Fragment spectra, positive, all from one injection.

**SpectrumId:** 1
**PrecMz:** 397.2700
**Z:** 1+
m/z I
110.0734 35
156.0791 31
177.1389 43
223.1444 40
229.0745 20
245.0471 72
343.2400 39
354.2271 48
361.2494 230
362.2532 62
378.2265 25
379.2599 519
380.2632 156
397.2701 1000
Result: Ion formula C21H37N2O5+; adduct and structure open. RT = 2.9 min.
Peaks: 397.2701 = precursor; 379.2599 = C21H35N2O4+ (H2O lost); 361.2494 = C21H33N2O3+ (2 H2O lost); 354.2271 = C19H32NO5+ (C2H5N lost); 343.2400 = C21H31N2O2+ (3 H2O lost); 223.1444 = C12H19N2O2+; 177.1389 = C11H17N2+

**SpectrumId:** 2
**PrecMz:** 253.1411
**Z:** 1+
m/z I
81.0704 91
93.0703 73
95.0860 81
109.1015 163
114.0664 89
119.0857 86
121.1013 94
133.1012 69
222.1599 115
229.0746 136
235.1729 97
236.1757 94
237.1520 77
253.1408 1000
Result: C12H22NaO4+; most likely C12H22O4 as [M+Na]+. No structure assigned. Another ion of the same compound would help confirm this. RT = 2.9 min.
Peaks: 253.1408 = precursor; 119.0857 = C9H11+; 109.1015 = C8H13+; 95.0860 = C7H11+; 93.0703 = C7H9+; 81.0704 = C6H9+

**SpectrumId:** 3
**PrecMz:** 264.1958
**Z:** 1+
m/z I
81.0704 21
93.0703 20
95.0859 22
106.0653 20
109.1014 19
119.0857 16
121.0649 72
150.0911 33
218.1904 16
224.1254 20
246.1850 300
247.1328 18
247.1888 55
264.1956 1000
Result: Ion formula C16H26NO2+; adduct and structure open. RT = 2.9 min.
Peaks: 264.1956 = precursor; 246.1850 = C16H24NO+ (H2O lost); 218.1904 = C15H24N+ (CH2O2 lost); 150.0911 = C9H12NO+; 121.0649 = C8H9O+; 119.0857 = C9H11+; 109.1014 = C8H13+; 106.0653 = C7H8N+; 95.0859 = C7H11+; 93.0703 = C7H9+; 81.0704 = C6H9+

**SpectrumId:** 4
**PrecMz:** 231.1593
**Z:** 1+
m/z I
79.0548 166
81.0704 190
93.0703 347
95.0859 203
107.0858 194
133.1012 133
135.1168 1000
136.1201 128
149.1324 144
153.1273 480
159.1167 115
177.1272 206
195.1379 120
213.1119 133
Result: C12H23O4+; most likely C12H22O4 as [M+H]+. No structure assigned. RT = 2.9 min.
Peaks: 195.1379 = C12H19O2+ (2 H2O lost); 177.1272 = C12H17O+ (3 H2O lost); 159.1167 = C12H15+ (H8O4 lost); 153.1273 = C10H17O+ (C2H6O3 lost); 149.1324 = C11H17+ (CH6O4 lost); 107.0858 = C8H11+; 95.0859 = C7H11+; 93.0703 = C7H9+; 81.0704 = C6H9+; 79.0548 = C6H7+

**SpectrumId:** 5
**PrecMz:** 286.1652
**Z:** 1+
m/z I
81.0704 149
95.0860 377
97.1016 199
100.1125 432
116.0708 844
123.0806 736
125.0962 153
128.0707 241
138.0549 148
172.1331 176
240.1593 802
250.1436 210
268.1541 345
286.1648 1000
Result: C14H24NO5+; most likely C14H23NO5 as [M+H]+. No structure assigned. RT = 2.9 min.
Peaks: 286.1648 = precursor; 268.1541 = C14H22NO4+ (H2O lost); 250.1436 = C14H20NO3+ (2 H2O lost); 240.1593 = C13H22NO3+ (CH2O2 lost); 172.1331 = C9H18NO2+; 138.0549 = C7H8NO2+; 128.0707 = C6H10NO2+; 123.0806 = C8H11O+; 116.0708 = C5H10NO2+; 100.1125 = C6H14N+; 97.1016 = C7H13+; 95.0860 = C7H11+; 81.0704 = C6H9+

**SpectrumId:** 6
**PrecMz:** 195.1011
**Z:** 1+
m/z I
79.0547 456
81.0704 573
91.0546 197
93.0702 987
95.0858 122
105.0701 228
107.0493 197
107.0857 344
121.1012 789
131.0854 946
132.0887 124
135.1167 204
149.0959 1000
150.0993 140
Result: Ion formula C11H15O3+; adduct and structure open. RT = 2.9 min.
Peaks: 149.0959 = C10H13O+ (CH2O2 lost); 131.0854 = C10H11+ (CH2O2 + H2O lost); 107.0857 = C8H11+ (C3H4O3 lost); 107.0493 = C7H7O+ (C4H8O2 lost); 105.0701 = C8H9+ (C3H6O3 lost); 95.0858 = C7H11+; 93.0702 = C7H9+; 91.0546 = C7H7+; 81.0704 = C6H9+; 79.0547 = C6H7+

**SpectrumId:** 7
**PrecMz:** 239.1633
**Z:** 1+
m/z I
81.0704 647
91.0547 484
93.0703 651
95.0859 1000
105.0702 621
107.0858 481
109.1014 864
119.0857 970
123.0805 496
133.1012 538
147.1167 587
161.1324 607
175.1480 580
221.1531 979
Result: Ion formula C14H23O3+; adduct and structure open. RT = 2.9 min.
Peaks: 221.1531 = C14H21O2+ (H2O lost); 175.1480 = C13H19+ (CH2O2 + H2O lost); 161.1324 = C12H17+ (C2H6O3 lost); 147.1167 = C11H15+ (C3H8O3 lost); 123.0805 = C8H11O+; 119.0857 = C9H11+; 109.1014 = C8H13+; 107.0858 = C8H11+; 105.0702 = C8H9+; 95.0859 = C7H11+; 93.0703 = C7H9+; 91.0547 = C7H7+; 81.0704 = C6H9+

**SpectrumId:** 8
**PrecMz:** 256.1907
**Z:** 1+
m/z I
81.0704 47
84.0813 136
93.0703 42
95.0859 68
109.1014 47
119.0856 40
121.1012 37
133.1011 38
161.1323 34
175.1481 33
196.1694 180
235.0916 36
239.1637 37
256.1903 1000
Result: Ion formula C14H26NO3+; adduct and structure open. RT = 2.9 min.
Peaks: 256.1903 = precursor; 239.1637 = C14H23O3+ (NH3 lost); 196.1694 = C12H22NO+ (C2H4O2 lost); 175.1481 = C13H19+ (CH7NO3 lost); 161.1323 = C12H17+ (C2H9NO3 lost); 119.0856 = C9H11+; 109.1014 = C8H13+; 95.0859 = C7H11+; 93.0703 = C7H9+; 84.0813 = C5H10N+; 81.0704 = C6H9+

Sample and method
Species named by the depositors: Homo sapiens
MS platform: Q Exactive
Preparation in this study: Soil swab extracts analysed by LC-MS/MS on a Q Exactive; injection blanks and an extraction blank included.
Treatment: corpse decomposition
Material: soil beneath corpse left hip
Time: 18 days since placement
Health: post rupture
Setting: pine forest
Project: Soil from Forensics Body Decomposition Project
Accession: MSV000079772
